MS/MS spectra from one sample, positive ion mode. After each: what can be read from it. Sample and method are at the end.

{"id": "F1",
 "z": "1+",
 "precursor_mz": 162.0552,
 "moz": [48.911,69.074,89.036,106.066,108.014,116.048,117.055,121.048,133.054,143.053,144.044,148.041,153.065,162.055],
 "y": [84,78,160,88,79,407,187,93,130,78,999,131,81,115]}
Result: Likely formula C9H7NO2 ([M+H]+, ion C9H8NO2+). (p = 0.90). RT = 0.7 min.
Annotated peaks: 162.055 C9H8NO2+ (precursor) | 144.044 C9H6NO+ (H2O lost) | 116.048 C8H6N+ (CH2O2 lost)
Chance of each structure for C9H7NO2 [M+H]+: 7% Quinoline-4,8-diol, Oc1ccnc2c(O)cccc12 | 6% Jineol, Oc1cnc2c(O)cccc2c1 | 87% not listed

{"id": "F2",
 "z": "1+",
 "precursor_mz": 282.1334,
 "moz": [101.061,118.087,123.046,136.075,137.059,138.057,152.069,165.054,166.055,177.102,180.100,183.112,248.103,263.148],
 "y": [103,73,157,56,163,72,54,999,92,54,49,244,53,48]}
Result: Ion formula C14H20NO5+; adduct and structure open. (p = 0.98). RT = 1.1 min.
Annotated peaks: 165.054 C9H9O3+ | 137.059 C8H9O2+ | 136.075 C8H10NO+ | 118.087 C5H12NO2+ | 101.061 C5H9O2+

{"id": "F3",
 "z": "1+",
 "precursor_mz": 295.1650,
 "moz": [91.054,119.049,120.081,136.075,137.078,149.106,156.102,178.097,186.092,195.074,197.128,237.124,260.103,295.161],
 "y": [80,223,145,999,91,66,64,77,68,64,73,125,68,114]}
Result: Likely formula C15H22N2O4 ([M+H]+, ion C15H23N2O4+). Likely class: Carboxylic acids and derivatives. (p = 0.91). RT = 1.5 min.
Annotated peaks: 237.124 C12H17N2O3+ (C3H6O lost) | 197.128 C10H17N2O2+ (C5H6O2 lost) | 186.092 C12H12NO+ | 156.102 C8H14NO2+ | 149.106 C9H13N2+ | 136.075 C8H10NO+ | 120.081 C8H10N+ | 119.049 C8H7O+ | 91.054 C7H7+

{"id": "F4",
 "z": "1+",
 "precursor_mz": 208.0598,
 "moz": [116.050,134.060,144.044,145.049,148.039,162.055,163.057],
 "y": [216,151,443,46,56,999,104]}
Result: Likely formula C10H9NO4 ([M+H]+, ion C10H10NO4+). Likely class: Indoles and derivatives. (p = 1.00). RT = 1.7 min.
Annotated peaks: 162.055 C9H8NO2+ (CH2O2 lost) | 148.039 C8H6NO2+ (C2H4O2 lost) | 144.044 C9H6NO+ (CH2O2 + H2O lost) | 134.060 C8H8NO+ (C2H2O3 lost) | 116.050 C8H6N+ (C2H4O4 lost)
Chance of each structure for C10H9NO4 [M+H]+: 14% 2-(7-hydroxy-2-oxo-1,3-dihydroindol-3-yl)acetic acid, O=C(O)CC1C(=O)Nc2c(O)cccc21 | 5% 2-(6-hydroxy-2-oxo-1,3-dihydroindol-3-yl)acetic acid, O=C(O)CC1C(=O)Nc2cc(O)ccc21 | 3% 2-(5-hydroxy-2-oxo-1,3-dihydroindol-3-yl)acetic acid, O=C(O)CC1C(=O)Nc2ccc(O)cc21 (in silico) | 78% not listed

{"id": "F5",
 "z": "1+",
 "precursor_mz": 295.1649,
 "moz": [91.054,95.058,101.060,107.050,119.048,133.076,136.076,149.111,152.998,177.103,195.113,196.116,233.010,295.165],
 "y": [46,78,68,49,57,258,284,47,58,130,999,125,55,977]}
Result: Ion formula C15H23N2O4+; adduct and structure open. (p = 0.99). RT = 1.9 min.
Annotated peaks: 295.165 C15H23N2O4+ (precursor) | 195.113 C10H15N2O2+ | 177.103 C10H13N2O+ | 136.076 C8H10NO+ | 133.076 C8H9N2+ | 107.050 C7H7O+ | 101.060 C5H9O2+ | 91.054 C7H7+

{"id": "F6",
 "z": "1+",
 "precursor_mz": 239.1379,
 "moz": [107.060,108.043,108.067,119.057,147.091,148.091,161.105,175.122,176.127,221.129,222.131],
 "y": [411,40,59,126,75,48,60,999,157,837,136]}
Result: Likely formula C12H18N2O3 ([M+H]+, ion C12H19N2O3+). (p = 0.97). RT = 2.3 min.
Annotated peaks: 221.129 C12H17N2O2+ (H2O lost) | 175.122 C11H15N2+ (CH2O2 + H2O lost) | 147.091 C9H11N2+ (C3H8O3 lost) | 107.060 C6H7N2+

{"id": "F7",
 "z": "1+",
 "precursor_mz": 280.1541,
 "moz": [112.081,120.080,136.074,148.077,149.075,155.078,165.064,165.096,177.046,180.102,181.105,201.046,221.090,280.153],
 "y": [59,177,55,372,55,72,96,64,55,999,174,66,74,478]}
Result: Ion formula C15H22NO4+; adduct and structure open. (p = 0.95). RT = 2.5 min.
Annotated peaks: 280.153 C15H22NO4+ (precursor) | 180.102 C10H14NO2+ | 148.077 C9H10NO+

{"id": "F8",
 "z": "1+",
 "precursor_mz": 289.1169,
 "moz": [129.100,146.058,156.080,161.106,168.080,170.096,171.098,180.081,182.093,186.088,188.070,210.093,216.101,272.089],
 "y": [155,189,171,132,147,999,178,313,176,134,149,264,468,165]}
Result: Likely formula C15H16N2O4 ([M+H]+, ion C15H17N2O4+). (p = 0.95). RT = 2.7 min.
Annotated peaks: 216.101 C13H14NO2+ (C2H3NO2 lost) | 188.070 C11H10NO2+ | 182.093 C10H14O3+• | 180.081 C13H10N+ | 170.096 C12H12N+ | 168.080 C12H10N+ | 161.106 C10H13N2+ | 156.080 C11H10N+
Chance of each structure for C15H16N2O4 [M+H]+: 49% O=C(O)CCC1NC(C(=O)O)Cc2c1[nH]c1ccccc21 | 9% O=C(O)CCC1(C(=O)O)NCCc2c1[nH]c1ccccc21 | 42% not listed

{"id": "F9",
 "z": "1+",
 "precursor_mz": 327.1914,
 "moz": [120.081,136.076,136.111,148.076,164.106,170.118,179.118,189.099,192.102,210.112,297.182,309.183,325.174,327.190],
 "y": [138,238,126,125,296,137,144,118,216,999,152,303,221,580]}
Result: Best ion formula, uncertain: C16H27N2O5+. (p = 0.59). RT = 2.7 min.
Annotated peaks: 327.190 C16H27N2O5+ (precursor) | 309.183 C16H25N2O4+ (H2O lost) | 297.182 C15H25N2O4+ (CH2O lost) | 210.112 C11H16NO3+ | 192.102 C11H14NO2+ | 179.118 C10H15N2O+ | 170.118 C9H16NO2+ | 164.106 C10H14NO+ | 148.076 C9H10NO+ | 136.111 C9H14N+ | 136.076 C8H10NO+ | 120.081 C8H10N+

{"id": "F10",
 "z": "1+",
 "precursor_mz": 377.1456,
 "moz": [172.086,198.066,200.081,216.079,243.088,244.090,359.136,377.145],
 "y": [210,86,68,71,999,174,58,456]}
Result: [M+H]+ of C17H20N4O6: Riboflavin, Cc1cc2nc3c(=O)[nH]c(=O)nc-3n(CC(O)C(O)C(O)CO)c2cc1C. Likely class: Pteridines and derivatives. (p = 0.92). RT = 2.7 min.
Annotated peaks: 377.145 C17H21N4O6+ (precursor) | 359.136 C17H19N4O5+ (H2O lost) | 200.081 C11H10N3O+ | 198.066 C11H8N3O+ | 172.086 C10H10N3+
Chance of each structure for C17H20N4O6 [M+H]+: 92% Riboflavin, Cc1cc2nc3c(=O)[nH]c(=O)nc-3n(CC(O)C(O)C(O)CO)c2cc1C | 8% not listed

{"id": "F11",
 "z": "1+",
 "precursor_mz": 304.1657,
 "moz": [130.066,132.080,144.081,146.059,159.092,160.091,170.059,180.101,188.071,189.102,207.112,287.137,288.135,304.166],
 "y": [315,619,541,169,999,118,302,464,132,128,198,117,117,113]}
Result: Likely formula C16H21N3O3 ([M+H]+, ion C16H22N3O3+). (p = 0.81). RT = 2.8 min.
Annotated peaks: 304.166 C16H22N3O3+ (precursor) | 288.135 C15H18N3O3+ (CH4 lost) | 287.137 C16H19N2O3+ (NH3 lost) | 207.112 C11H15N2O2+ (C5H7NO lost) | 189.102 C11H13N2O+ | 188.071 C11H10NO2+ | 180.101 C10H14NO2+ | 159.092 C10H11N2+ | 146.059 C9H8NO+ | 144.081 C10H10N+ | 132.080 C9H10N+ | 130.066 C9H8N+
Chance of each structure for C16H21N3O3 [M+H]+: 30% tryptophylvaline, CC(C)C(NC(=O)C(N)Cc1c[nH]c2ccccc12)C(=O)O | 6% Val-trp, CC(C)C(N)C(=O)NC(Cc1c[nH]c2ccccc12)C(=O)O | 5% 2-(2-aminopentanoylamino)-3-(1H-indol-3-yl)propanoic acid, CCCC(N)C(=O)NC(Cc1c[nH]c2ccccc12)C(=O)O | 4% CCCC(NC(=O)C(N)Cc1c[nH]c2ccccc12)C(=O)O (in silico) | 55% not listed

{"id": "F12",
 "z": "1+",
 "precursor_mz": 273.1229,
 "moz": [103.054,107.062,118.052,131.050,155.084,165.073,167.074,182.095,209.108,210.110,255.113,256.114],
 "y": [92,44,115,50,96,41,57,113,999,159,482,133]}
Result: Likely formula C15H16N2O3 ([M+H]+, ion C15H17N2O3+). (p = 0.97). RT = 2.8 min.
Annotated peaks: 255.113 C15H15N2O2+ (H2O lost) | 209.108 C14H13N2+ (CH2O2 + H2O lost) | 182.095 C13H12N+ (C2H5NO3 lost) | 118.052 C7H6N2+• | 103.054 C8H7+

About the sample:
Sample origin: Homo sapiens
Instrument: maXis
Preparation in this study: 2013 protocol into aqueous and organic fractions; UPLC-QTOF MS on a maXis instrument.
Method: aqueous extract, maXis
Material: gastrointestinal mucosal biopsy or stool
Data set: Human dataset
